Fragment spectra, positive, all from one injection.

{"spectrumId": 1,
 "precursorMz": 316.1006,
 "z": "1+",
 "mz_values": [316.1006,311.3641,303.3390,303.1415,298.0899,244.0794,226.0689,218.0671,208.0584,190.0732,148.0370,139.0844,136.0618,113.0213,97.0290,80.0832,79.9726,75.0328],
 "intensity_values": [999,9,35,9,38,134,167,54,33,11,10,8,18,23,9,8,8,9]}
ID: C11H19NNaO8+; most likely C11H19NO8 as [M+Na]+. No structure assigned. It comes off at 1.1 min.
Structure candidates for C11H19NO8 [M+Na]+, most likely first: N-Acetylmuramic Acid, CC(=O)NC1C(O)OC(CO)C(O)C1OC(C)C(=O)O, p=35% | other, p=65%
Peak formulas, by exact mass: m/z 316.1006 C11H19NNaO8+ (precursor) | m/z 298.0899 C11H17NNaO7+ (H2O lost) | m/z 244.0794 C8H15NNaO6+ (C3H4O2 lost) | m/z 226.0689 C8H13NNaO5+ (C3H6O3 lost) | m/z 218.0671 C8H12NO6+ (C3H7NaO2 lost) | m/z 208.0584 C8H11NNaO4+ (C3H8O4 lost) | m/z 148.0370 C6H7NNaO2+ (C5H12O6 lost) | m/z 136.0618 C4H10NO4+ (C7H9NaO4 lost) | m/z 113.0213 C3H6NaO3+ | m/z 97.0290 C5H5O2+

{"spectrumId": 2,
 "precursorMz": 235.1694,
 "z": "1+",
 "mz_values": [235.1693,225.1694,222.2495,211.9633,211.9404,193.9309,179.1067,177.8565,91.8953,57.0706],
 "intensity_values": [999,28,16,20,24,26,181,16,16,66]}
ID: C15H23O2+; most likely C15H22O2 as [M+H]+. No structure assigned. It comes off at 3.4 min.
Structure candidates for C15H22O2 [M+H]+, most likely first: 3,5-Ditert-butyl-4-hydroxybenzaldehyde, CC(C)(C)c1cc(C=O)cc(C(C)(C)C)c1O, p=34% | 3,5-Di-tert-butylsalicylaldehyde, CC(C)(C)c1cc(C=O)c(O)c(C(C)(C)C)c1, p=6% | other, p=60%
Peak formulas, by exact mass: m/z 235.1693 C15H23O2+ (precursor) | m/z 179.1067 C11H15O2+ (C4H8 lost) | m/z 57.0706 C4H9+ (C11H14O2 lost)

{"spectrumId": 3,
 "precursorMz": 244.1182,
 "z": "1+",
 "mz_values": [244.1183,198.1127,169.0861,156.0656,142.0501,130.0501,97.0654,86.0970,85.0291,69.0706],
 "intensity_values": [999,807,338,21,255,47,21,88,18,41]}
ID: Composition C11H18NO5+; not identified further. Class: Carboxylic acids and derivatives. It comes off at 3.8 min.
Peak formulas, by exact mass: m/z 244.1183 C11H18NO5+ (precursor) | m/z 198.1127 C10H16NO3+ (CH2O2 lost) | m/z 169.0861 C9H13O3+ (C2H5NO2 lost) | m/z 142.0501 C6H8NO3+ (C5H10O2 lost) | m/z 130.0501 C5H8NO3+ (C6H10O2 lost) | m/z 86.0970 C5H12N+ (C6H6O5 lost) | m/z 69.0706 C5H9+ (C6H9NO5 lost)

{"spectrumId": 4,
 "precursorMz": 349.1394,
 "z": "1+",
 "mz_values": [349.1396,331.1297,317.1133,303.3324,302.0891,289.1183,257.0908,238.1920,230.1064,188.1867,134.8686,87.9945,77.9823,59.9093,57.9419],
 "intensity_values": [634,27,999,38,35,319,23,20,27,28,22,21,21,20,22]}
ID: C17H21N2O6+; most likely C17H20N2O6 as [M+H]+. No structure assigned. It comes off at 3.6 min.
Peak formulas, by exact mass: m/z 349.1396 C17H21N2O6+ (precursor) | m/z 317.1133 C16H17N2O5+ (CH4O lost) | m/z 289.1183 C15H17N2O4+ (C2H4O2 lost)

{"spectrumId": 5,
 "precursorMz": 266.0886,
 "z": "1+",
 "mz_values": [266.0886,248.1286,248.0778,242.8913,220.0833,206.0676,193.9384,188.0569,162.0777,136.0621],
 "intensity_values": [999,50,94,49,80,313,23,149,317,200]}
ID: C10H12N5O4+; most likely C10H11N5O4 as [M+H]+. No structure assigned. Class: Carboxylic acids and derivatives. It comes off at 2.4 min.
Peak formulas, by exact mass: m/z 266.0886 C10H12N5O4+ (precursor) | m/z 248.0778 C10H10N5O3+ (H2O lost) | m/z 220.0833 C9H10N5O2+ (CH2O2 lost) | m/z 206.0676 C8H8N5O2+ (C2H4O2 lost) | m/z 188.0569 C8H6N5O+ (C2H6O3 lost) | m/z 162.0777 C7H8N5+ (C3H4O4 lost) | m/z 136.0621 C5H6N5+ (C5H6O4 lost)

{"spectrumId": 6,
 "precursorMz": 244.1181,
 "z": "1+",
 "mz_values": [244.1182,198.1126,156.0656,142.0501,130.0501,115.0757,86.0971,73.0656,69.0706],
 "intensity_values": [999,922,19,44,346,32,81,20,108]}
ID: Composition C11H18NO5+; not identified further. Class: Carboxylic acids and derivatives. It comes off at 3.4 min.
Peak formulas, by exact mass: m/z 244.1182 C11H18NO5+ (precursor) | m/z 198.1126 C10H16NO3+ (CH2O2 lost) | m/z 142.0501 C6H8NO3+ (C5H10O2 lost) | m/z 130.0501 C5H8NO3+ (C6H10O2 lost) | m/z 86.0971 C5H12N+ (C6H6O5 lost) | m/z 69.0706 C5H9+ (C6H9NO5 lost)

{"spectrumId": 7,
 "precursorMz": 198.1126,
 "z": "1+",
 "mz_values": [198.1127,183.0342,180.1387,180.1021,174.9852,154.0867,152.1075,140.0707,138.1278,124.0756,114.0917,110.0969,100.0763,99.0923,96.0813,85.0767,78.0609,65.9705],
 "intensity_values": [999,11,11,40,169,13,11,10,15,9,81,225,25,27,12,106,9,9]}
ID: Composition C10H16NO3+; not identified further. It comes off at 1.2 min.
Peak formulas, by exact mass: m/z 198.1127 C10H16NO3+ (precursor) | m/z 180.1021 C10H14NO2+ (H2O lost) | m/z 154.0867 C8H12NO2+ (C2H4O lost) | m/z 152.1075 C9H14NO+ (CH2O2 lost) | m/z 140.0707 C7H10NO2+ (C3H6O lost) | m/z 124.0756 C7H10NO+ (C3H6O2 lost) | m/z 114.0917 C6H12NO+ (C4H4O2 lost) | m/z 110.0969 C7H12N+ (C3H4O3 lost) | m/z 100.0763 C5H10NO+ (C5H6O2 lost) | m/z 96.0813 C6H10N+ (C4H6O3 lost)

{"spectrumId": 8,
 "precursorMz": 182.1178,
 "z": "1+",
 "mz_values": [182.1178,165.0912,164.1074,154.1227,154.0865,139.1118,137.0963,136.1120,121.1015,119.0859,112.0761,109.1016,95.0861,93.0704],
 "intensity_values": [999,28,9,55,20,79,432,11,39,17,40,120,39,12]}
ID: C10H16NO2+; most likely C10H15NO2 as [M+H]+. No structure assigned. It comes off at 4.8 min.
Peak formulas, by exact mass: m/z 182.1178 C10H16NO2+ (precursor) | m/z 165.0912 C10H13O2+ (NH3 lost) | m/z 154.1227 C9H16NO+ (CO lost) | m/z 154.0865 C8H12NO2+ (C2H4 lost) | m/z 139.1118 C9H15O+ (HNCO lost) | m/z 137.0963 C9H13O+ (CH3NO lost) | m/z 121.1015 C9H13+ (CH3NO2 lost) | m/z 112.0761 C6H10NO+ (C4H6O lost) | m/z 109.1016 C8H13+ (C2H3NO2 lost) | m/z 95.0861 C7H11+ (C3H5NO2 lost)

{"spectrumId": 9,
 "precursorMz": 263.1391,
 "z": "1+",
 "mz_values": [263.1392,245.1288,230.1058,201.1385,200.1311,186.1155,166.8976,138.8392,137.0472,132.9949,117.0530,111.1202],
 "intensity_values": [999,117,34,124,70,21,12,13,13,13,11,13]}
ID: Composition C14H19N2O3+; not identified further. It comes off at 2.0 min.
Peak formulas, by exact mass: m/z 263.1392 C14H19N2O3+ (precursor) | m/z 245.1288 C14H17N2O2+ (H2O lost) | m/z 230.1058 C13H14N2O2+• | m/z 201.1385 C13H17N2+ (CH2O3 lost) | m/z 200.1311 C13H16N2+• | m/z 186.1155 C12H14N2+• | m/z 137.0472 C7H7NO2+•

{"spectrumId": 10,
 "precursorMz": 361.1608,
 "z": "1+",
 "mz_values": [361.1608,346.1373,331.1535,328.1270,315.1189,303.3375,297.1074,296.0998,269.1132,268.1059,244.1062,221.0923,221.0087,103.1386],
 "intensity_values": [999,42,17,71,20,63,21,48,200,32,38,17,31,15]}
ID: C15H25N2O8+; most likely C15H24N2O8 as [M+H]+. No structure assigned. Class: Carboxylic acids and derivatives. It comes off at 1.1 min.
Peak formulas, by exact mass: m/z 361.1608 C15H25N2O8+ (precursor) | m/z 346.1373 C14H22N2O8+• | m/z 328.1270 C14H20N2O7+• | m/z 315.1189 C13H19N2O7+ (C2H6O lost) | m/z 269.1132 C12H17N2O5+ (C3H8O3 lost) | m/z 268.1059 C12H16N2O5+• | m/z 244.1062 C10H16N2O5+•

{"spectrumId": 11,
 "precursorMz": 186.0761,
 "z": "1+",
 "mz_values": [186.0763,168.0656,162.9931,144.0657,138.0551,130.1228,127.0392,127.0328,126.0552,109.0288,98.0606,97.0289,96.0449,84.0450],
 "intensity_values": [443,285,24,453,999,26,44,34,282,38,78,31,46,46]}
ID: Composition C8H12NO4+; not identified further. Class: Organooxygen compounds. It comes off at 1.5 min.
Structure candidates, most likely first: N-acetylglucosamine, CC(=O)NC1C(O)OC(CO)C(O)C1O as [M+H-2H2O]+, p=30% | N-Acetyl-D-Mannosamine, CC(=O)NC(C=O)C(O)C(O)C(O)CO as [M+H-2H2O]+, p=13% | CC(=O)NC1C2OCC(O2)C(O)C1O as [M+H-H2O]+, p=9% | 2-Acetamidoglucal, CC(=O)NC1=COC(CO)C(O)C1O as [M+H-H2O]+, p=8% | CC(=O)NC1=CC(O)C(CO)OC1O as [M+H-H2O]+, p=6% | other, p=34%
Peak formulas, by exact mass: m/z 186.0763 C8H12NO4+ (precursor) | m/z 168.0656 C8H10NO3+ (H2O lost) | m/z 144.0657 C6H10NO3+ (C2H2O lost) | m/z 138.0551 C7H8NO2+ (CH4O2 lost) | m/z 127.0392 C6H7O3+ (C2H5NO lost) | m/z 126.0552 C6H8NO2+ (C2H4O2 lost) | m/z 98.0606 C5H8NO+ (C3H4O3 lost) | m/z 96.0449 C5H6NO+ (C3H6O3 lost) | m/z 84.0450 C4H6NO+ (C4H6O3 lost)

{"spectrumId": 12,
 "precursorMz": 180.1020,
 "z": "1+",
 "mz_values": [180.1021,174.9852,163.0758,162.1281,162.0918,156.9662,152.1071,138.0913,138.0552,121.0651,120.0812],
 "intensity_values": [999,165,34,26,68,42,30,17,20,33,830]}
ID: Composition C10H14NO2+; not identified further. It comes off at 4.5 min.
Peak formulas, by exact mass: m/z 180.1021 C10H14NO2+ (precursor) | m/z 163.0758 C10H11O2+ (NH3 lost) | m/z 162.0918 C10H12NO+ (H2O lost) | m/z 120.0812 C8H10N+ (C2H4O2 lost)

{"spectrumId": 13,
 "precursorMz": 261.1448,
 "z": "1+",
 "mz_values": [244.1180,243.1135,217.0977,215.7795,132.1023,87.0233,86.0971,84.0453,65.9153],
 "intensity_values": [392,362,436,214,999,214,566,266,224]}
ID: C11H21N2O5+; most likely C11H20N2O5 as [M+H]+. No structure assigned. Class: Carboxylic acids and derivatives. It comes off at 4.1 min.
Structure candidates for C11H20N2O5 [M+H]+, most likely first: gamma-Glutamylleucine, CC(C)CC(NC(=O)CCC(N)C(=O)O)C(=O)O, p=30% | gamma-Glu-Ile, CCC(C)C(NC(=O)CCC(N)C(=O)O)C(=O)O, p=11% | other, p=59%
Peak formulas, by exact mass: m/z 244.1180 C11H18NO5+ (NH3 lost) | m/z 132.1023 C6H14NO2+ (C5H7NO3 lost) | m/z 86.0971 C5H12N+ (C6H9NO5 lost) | m/z 84.0453 C4H6NO+ (C7H15NO4 lost)

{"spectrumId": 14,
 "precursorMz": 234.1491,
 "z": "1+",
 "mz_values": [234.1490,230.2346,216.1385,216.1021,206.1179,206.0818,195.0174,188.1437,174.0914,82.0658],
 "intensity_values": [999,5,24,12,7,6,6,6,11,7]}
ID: Composition C14H20NO2+; not identified further. It comes off at 4.9 min.
Peak formulas, by exact mass: m/z 234.1490 C14H20NO2+ (precursor) | m/z 216.1385 C14H18NO+ (H2O lost) | m/z 206.1179 C12H16NO2+ (C2H4 lost) | m/z 188.1437 C13H18N+ (CH2O2 lost) | m/z 174.0914 C11H12NO+ (C3H8O lost) | m/z 82.0658 C5H8N+ (C9H12O2 lost)

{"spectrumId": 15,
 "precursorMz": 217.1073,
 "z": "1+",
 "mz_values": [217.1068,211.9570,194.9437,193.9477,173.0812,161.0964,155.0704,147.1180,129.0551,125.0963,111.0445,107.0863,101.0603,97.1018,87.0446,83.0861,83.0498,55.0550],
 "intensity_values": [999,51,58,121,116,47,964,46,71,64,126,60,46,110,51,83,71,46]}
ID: Composition C10H17O5+; not identified further. It comes off at 4.9 min.
Peak formulas, by exact mass: m/z 217.1068 C10H17O5+ (precursor) | m/z 173.0812 C8H13O4+ (C2H4O lost) | m/z 155.0704 C8H11O3+ (C2H6O2 lost) | m/z 129.0551 C6H9O3+ (C4H8O2 lost) | m/z 125.0963 C8H13O+ (C2H4O4 lost) | m/z 111.0445 C6H7O2+ (C4H10O3 lost) | m/z 107.0863 C8H11+ (C2H6O5 lost) | m/z 101.0603 C5H9O2+ (C5H8O3 lost) | m/z 97.1018 C7H13+ (C3H4O5 lost) | m/z 87.0446 C4H7O2+ (C6H10O3 lost) | m/z 83.0861 C6H11+ (C4H6O5 lost) | m/z 83.0498 C5H7O+ (C5H10O4 lost) | m/z 55.0550 C4H7+ (C6H10O5 lost)

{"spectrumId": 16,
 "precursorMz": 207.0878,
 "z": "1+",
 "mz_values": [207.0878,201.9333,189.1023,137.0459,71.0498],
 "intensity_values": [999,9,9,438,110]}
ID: C9H11N4O2+; most likely C9H10N4O2 as [M+H]+. No structure assigned. Class: Imidazopyrimidines. It comes off at 1.7 min.
Structure candidates for C9H10N4O2 [M+H]+, most likely first: CC(=O)CCn1cnc2c(=O)[nH]cnc21 (in silico), p=13% | CC(=O)CCn1cnc2nc[nH]c(=O)c21 (in silico), p=7% | 9-(oxolan-2-yl)-1H-purin-6-one, O=c1[nH]cnc2c1ncn2C1CCCO1, p=4% | other, p=76%
Peak formulas, by exact mass: m/z 207.0878 C9H11N4O2+ (precursor) | m/z 137.0459 C5H5N4O+ (C4H6O lost) | m/z 71.0498 C4H7O+ (C5H4N4O lost)

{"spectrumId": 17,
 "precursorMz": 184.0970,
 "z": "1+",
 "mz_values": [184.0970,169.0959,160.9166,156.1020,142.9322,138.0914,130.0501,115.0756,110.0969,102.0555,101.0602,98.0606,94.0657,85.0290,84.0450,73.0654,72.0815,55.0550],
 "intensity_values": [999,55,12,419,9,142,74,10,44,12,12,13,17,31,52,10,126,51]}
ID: Composition C9H14NO3+; not identified further. Class: Carboxylic acids and derivatives. It comes off at 1.4 min.
Peak formulas, by exact mass: m/z 184.0970 C9H14NO3+ (precursor) | m/z 156.1020 C8H14NO2+ (CO lost) | m/z 138.0914 C8H12NO+ (CH2O2 lost) | m/z 130.0501 C5H8NO3+ (C4H6 lost) | m/z 110.0969 C7H12N+ (C2H2O3 lost) | m/z 94.0657 C6H8N+ (C3H6O3 lost) | m/z 85.0290 C4H5O2+ (C5H9NO lost) | m/z 84.0450 C4H6NO+ (C5H8O2 lost) | m/z 72.0815 C4H10N+ (C5H4O3 lost) | m/z 55.0550 C4H7+ (C5H7NO3 lost)

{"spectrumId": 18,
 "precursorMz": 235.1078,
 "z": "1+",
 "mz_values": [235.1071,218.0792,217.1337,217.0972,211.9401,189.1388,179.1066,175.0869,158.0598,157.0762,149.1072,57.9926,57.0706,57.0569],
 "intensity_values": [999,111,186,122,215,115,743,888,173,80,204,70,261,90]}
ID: Composition C12H15N2O3+; not identified further. It comes off at 4.2 min.
Peak formulas, by exact mass: m/z 235.1071 C12H15N2O3+ (precursor) | m/z 217.0972 C12H13N2O2+ (H2O lost) | m/z 179.1066 C11H15O2+ (CN2O lost) | m/z 175.0869 C10H11N2O+ (C2H4O2 lost) | m/z 158.0598 C10H8NO+ (C2H7NO2 lost) | m/z 157.0762 C10H9N2+ (C2H6O3 lost) | m/z 149.1072 C9H13N2+ (C3H2O3 lost) | m/z 57.9926 CNO2+ (C11H15NO lost) | m/z 57.0706 C4H9+ (C8H6N2O3 lost)

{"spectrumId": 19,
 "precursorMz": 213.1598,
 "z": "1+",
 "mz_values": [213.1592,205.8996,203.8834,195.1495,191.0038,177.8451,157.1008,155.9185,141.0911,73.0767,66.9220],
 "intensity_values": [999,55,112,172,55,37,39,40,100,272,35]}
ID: Composition C11H21N2O2+; not identified further. It comes off at 4.2 min.
Peak formulas, by exact mass: m/z 213.1592 C11H21N2O2+ (precursor) | m/z 195.1495 C11H19N2O+ (H2O lost) | m/z 141.0911 C8H13O2+ (C3H8N2 lost) | m/z 73.0767 C3H9N2+ (C8H12O2 lost)

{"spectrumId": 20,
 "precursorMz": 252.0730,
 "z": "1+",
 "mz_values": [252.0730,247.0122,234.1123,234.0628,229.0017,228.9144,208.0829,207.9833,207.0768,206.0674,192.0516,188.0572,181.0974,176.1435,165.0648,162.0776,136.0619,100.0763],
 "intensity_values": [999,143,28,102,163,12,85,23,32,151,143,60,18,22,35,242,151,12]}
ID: C9H10N5O4+; most likely C9H9N5O4 as [M+H]+. No structure assigned. Class: Carboxylic acids and derivatives. It comes off at 1.1 min.
Structure candidates for C9H9N5O4 [M+H]+, most likely first: 2-(9H-purin-6-ylamino)butanedioic acid, O=C(O)CC(Nc1ncnc2[nH]cnc12)C(=O)O, p=38% | other, p=62%
Peak formulas, by exact mass: m/z 252.0730 C9H10N5O4+ (precursor) | m/z 234.0628 C9H8N5O3+ (H2O lost) | m/z 208.0829 C8H10N5O2+ (CO2 lost) | m/z 207.0768 C8H9N5O2+• | m/z 206.0674 C8H8N5O2+ (CH2O2 lost) | m/z 192.0516 C7H6N5O2+ (C2H4O2 lost) | m/z 188.0572 C8H6N5O+ (CH2O2 + H2O lost) | m/z 165.0648 C6H7N5O+• | m/z 162.0776 C7H8N5+ (C2H2O4 lost) | m/z 136.0619 C5H6N5+ (C4H4O4 lost)

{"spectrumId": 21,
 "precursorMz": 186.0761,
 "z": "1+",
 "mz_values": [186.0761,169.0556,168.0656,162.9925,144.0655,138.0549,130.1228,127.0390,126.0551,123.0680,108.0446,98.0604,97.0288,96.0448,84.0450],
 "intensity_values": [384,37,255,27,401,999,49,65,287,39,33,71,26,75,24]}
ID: Composition C8H12NO4+; not identified further. Class: Organooxygen compounds. It comes off at 3.6 min.
Structure candidates, most likely first: N-acetylglucosamine, CC(=O)NC1C(O)OC(CO)C(O)C1O as [M+H-2H2O]+, p=30% | N-Acetyl-D-Mannosamine, CC(=O)NC(C=O)C(O)C(O)C(O)CO as [M+H-2H2O]+, p=13% | CC(=O)NC1C2OCC(O2)C(O)C1O as [M+H-H2O]+, p=9% | 2-Acetamidoglucal, CC(=O)NC1=COC(CO)C(O)C1O as [M+H-H2O]+, p=8% | CC(=O)NC1=CC(O)C(CO)OC1O as [M+H-H2O]+, p=6% | other, p=34%
Peak formulas, by exact mass: m/z 186.0761 C8H12NO4+ (precursor) | m/z 168.0656 C8H10NO3+ (H2O lost) | m/z 144.0655 C6H10NO3+ (C2H2O lost) | m/z 138.0549 C7H8NO2+ (CH4O2 lost) | m/z 127.0390 C6H7O3+ (C2H5NO lost) | m/z 126.0551 C6H8NO2+ (C2H4O2 lost) | m/z 98.0604 C5H8NO+ (C3H4O3 lost) | m/z 96.0448 C5H6NO+ (C3H6O3 lost)

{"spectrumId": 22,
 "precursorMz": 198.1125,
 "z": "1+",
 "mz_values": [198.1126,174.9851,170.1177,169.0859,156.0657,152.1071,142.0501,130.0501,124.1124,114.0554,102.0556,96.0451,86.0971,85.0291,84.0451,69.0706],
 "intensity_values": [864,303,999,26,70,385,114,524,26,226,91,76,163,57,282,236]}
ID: Composition C10H16NO3+; not identified further. Class: Carboxylic acids and derivatives. It comes off at 3.3 min.
Peak formulas, by exact mass: m/z 198.1126 C10H16NO3+ (precursor) | m/z 170.1177 C9H16NO2+ (CO lost) | m/z 156.0657 C7H10NO3+ (C3H6 lost) | m/z 152.1071 C9H14NO+ (CH2O2 lost) | m/z 142.0501 C6H8NO3+ (C4H8 lost) | m/z 130.0501 C5H8NO3+ (C5H8 lost) | m/z 114.0554 C5H8NO2+ (C5H8O lost) | m/z 102.0556 C4H8NO2+ (C6H8O lost) | m/z 96.0451 C5H6NO+ (C5H10O2 lost) | m/z 86.0971 C5H12N+ (C5H4O3 lost) | m/z 85.0291 C4H5O2+ (C6H11NO lost) | m/z 84.0451 C4H6NO+ (C6H10O2 lost) | m/z 69.0706 C5H9+ (C5H7NO3 lost)

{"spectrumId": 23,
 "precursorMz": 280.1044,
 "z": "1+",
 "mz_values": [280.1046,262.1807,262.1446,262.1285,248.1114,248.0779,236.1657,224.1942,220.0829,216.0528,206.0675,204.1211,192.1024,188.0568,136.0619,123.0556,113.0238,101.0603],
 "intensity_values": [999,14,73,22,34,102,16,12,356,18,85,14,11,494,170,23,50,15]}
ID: C11H14N5O4+; most likely C11H13N5O4 as [M+H]+. No structure assigned. Class: Carboxylic acids and derivatives. It comes off at 5.0 min.
Structure candidates for C11H13N5O4 [M+H]+, most likely first: COC(=O)CC(Nc1ncnc2nc[nH]c12)C(=O)OC (in silico), p=17% | other, p=83%
Peak formulas, by exact mass: m/z 280.1046 C11H14N5O4+ (precursor) | m/z 248.0779 C10H10N5O3+ (CH4O lost) | m/z 220.0829 C9H10N5O2+ (C2H4O2 lost) | m/z 206.0675 C8H8N5O2+ (C3H6O2 lost) | m/z 188.0568 C8H6N5O+ (C3H8O3 lost) | m/z 136.0619 C5H6N5+ (C6H8O4 lost) | m/z 123.0556 C6H7N2O+ (C5H7N3O3 lost) | m/z 113.0238 C5H5O3+ (C6H9N5O lost)

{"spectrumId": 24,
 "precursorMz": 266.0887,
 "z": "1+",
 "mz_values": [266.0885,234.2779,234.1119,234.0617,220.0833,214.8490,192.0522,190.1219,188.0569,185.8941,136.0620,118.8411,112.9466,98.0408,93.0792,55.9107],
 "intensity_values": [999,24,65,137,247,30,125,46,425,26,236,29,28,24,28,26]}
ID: C10H12N5O4+; most likely C10H11N5O4 as [M+H]+. No structure assigned. Class: Carboxylic acids and derivatives. It comes off at 1.9 min.
Structure candidates for C10H11N5O4 [M+H]+, most likely first: COC(=O)CC(Nc1ncnc2nc[nH]c12)C(=O)O (in silico), p=10% | 2-(7H-purin-6-ylamino)pentanedioic acid, O=C(O)CCC(Nc1ncnc2nc[nH]c12)C(=O)O, p=4% | other, p=86%
Peak formulas, by exact mass: m/z 266.0885 C10H12N5O4+ (precursor) | m/z 220.0833 C9H10N5O2+ (CH2O2 lost) | m/z 192.0522 C7H6N5O2+ (C3H6O2 lost) | m/z 188.0569 C8H6N5O+ (C2H6O3 lost) | m/z 136.0620 C5H6N5+ (C5H6O4 lost)

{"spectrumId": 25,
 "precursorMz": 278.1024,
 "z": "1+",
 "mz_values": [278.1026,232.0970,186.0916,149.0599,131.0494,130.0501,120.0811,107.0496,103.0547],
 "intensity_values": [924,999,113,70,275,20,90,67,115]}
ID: C14H16NO5+; most likely C14H15NO5 as [M+H]+. No structure assigned. Class: Carboxylic acids and derivatives. It comes off at 4.7 min.
Structure candidates, most likely first: O=C(O)C1CCC(=O)N1C(Cc1ccccc1)C(=O)O as [M+H]+ (in silico), p=17% | 2-[[(1R)-1-carboxy-2-phenylethyl]amino]pentanedioic acid, O=C(O)CCC(NC(Cc1ccccc1)C(=O)O)C(=O)O as [M+H-H2O]+, p=7% | O=C(O)C1CC(=O)N(C(Cc2ccccc2)C(=O)O)C1 as [M+H]+, p=5% | CC(=CC(=O)O)C(=O)NC(Cc1ccccc1)C(=O)O as [M+H]+, p=4% | other, p=67%
Peak formulas, by exact mass: m/z 278.1026 C14H16NO5+ (precursor) | m/z 232.0970 C13H14NO3+ (CH2O2 lost) | m/z 186.0916 C12H12NO+ (C2H4O4 lost) | m/z 149.0599 C9H9O2+ (C5H7NO3 lost) | m/z 131.0494 C9H7O+ (C5H9NO4 lost) | m/z 120.0811 C8H10N+ (C6H6O5 lost) | m/z 107.0496 C7H7O+ (C7H9NO4 lost) | m/z 103.0547 C8H7+ (C6H9NO5 lost)

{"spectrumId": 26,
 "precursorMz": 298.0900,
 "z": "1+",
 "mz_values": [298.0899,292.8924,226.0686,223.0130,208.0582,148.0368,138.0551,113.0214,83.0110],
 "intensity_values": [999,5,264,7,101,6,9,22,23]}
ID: C11H17NNaO7+; most likely C11H17NO7 as [M+Na]+. No structure assigned. It comes off at 1.5 min.
Structure candidates for C11H17NO7 [M+Na]+, most likely first: CC(O)=NC1C2OCC(O2)C(O)C1OC(C)C(=O)O, p=48% | CC(=O)NC1C2COC(O2)C(O)C1OC(C)C(=O)O, p=5% | other, p=47%
Peak formulas, by exact mass: m/z 298.0899 C11H17NNaO7+ (precursor) | m/z 226.0686 C8H13NNaO5+ (C3H4O2 lost) | m/z 208.0582 C8H11NNaO4+ (C3H6O3 lost) | m/z 113.0214 C3H6NaO3+ (C8H11NO4 lost) | m/z 83.0110 C2H4NaO2+

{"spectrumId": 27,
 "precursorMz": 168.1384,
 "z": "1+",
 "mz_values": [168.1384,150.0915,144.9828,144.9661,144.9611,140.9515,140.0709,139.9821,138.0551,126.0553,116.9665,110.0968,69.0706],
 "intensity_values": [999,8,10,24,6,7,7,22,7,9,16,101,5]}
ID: Composition C10H18NO+; not identified further. It comes off at 1.6 min.
Peak formulas, by exact mass: m/z 168.1384 C10H18NO+ (precursor) | m/z 110.0968 C7H12N+ (C3H6O lost) | m/z 69.0706 C5H9+ (C5H9NO lost)

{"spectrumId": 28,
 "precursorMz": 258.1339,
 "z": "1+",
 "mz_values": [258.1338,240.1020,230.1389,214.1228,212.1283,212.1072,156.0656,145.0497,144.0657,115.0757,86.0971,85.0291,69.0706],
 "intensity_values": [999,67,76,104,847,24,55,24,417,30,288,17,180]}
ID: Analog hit: 2-methyl-2-(piperidin-1-yl)propanoic acid | CC(C)(C(=O)O)N1CCCCC1 | [M+H]+ | delta +86.0004 | +C3H2O3. Likely C12H19NO5, observed as [M+H]+. Treat the relationship as a lead only. It comes off at 4.9 min.
Peak formulas, by exact mass: m/z 258.1338 C12H20NO5+ (precursor) | m/z 212.1283 C11H18NO3+ (CH2O2 lost) | m/z 156.0656 C7H10NO3+ (C5H10O2 lost) | m/z 145.0497 C6H9O4+ (C6H11NO lost) | m/z 144.0657 C6H10NO3+ (C6H10O2 lost) | m/z 86.0971 C5H12N+ (C7H8O5 lost) | m/z 69.0706 C5H9+ (C7H11NO5 lost)

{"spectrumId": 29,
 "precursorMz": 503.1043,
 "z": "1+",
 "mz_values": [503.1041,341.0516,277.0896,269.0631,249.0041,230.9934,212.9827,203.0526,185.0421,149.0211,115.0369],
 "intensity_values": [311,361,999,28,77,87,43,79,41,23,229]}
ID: C15H28NaO15S+; most likely C15H28O15S as [M+Na]+. No structure assigned. Class: Glycerolipids. It comes off at 0.7 min.
Peak formulas, by exact mass: m/z 503.1041 C15H28NaO15S+ (precursor) | m/z 341.0516 C9H18NaO10S+ (C6H10O5 lost) | m/z 277.0896 C9H18NaO8+ | m/z 115.0369 C3H8NaO3+

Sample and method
Listed for the study as a whole: Synechococcus, environmental samples
Acquired on: Orbitrap QExactive HF
Preparation in this study: Solid-phase extracted DOM and algal extracts, reversed-phase LC, Orbitrap Q Exactive HF, positive mode MS2.
Sample: material: algal extract
Project: DOM Interlab-LCMS 2021 - lab15
Tags: DOM, Interlab Study
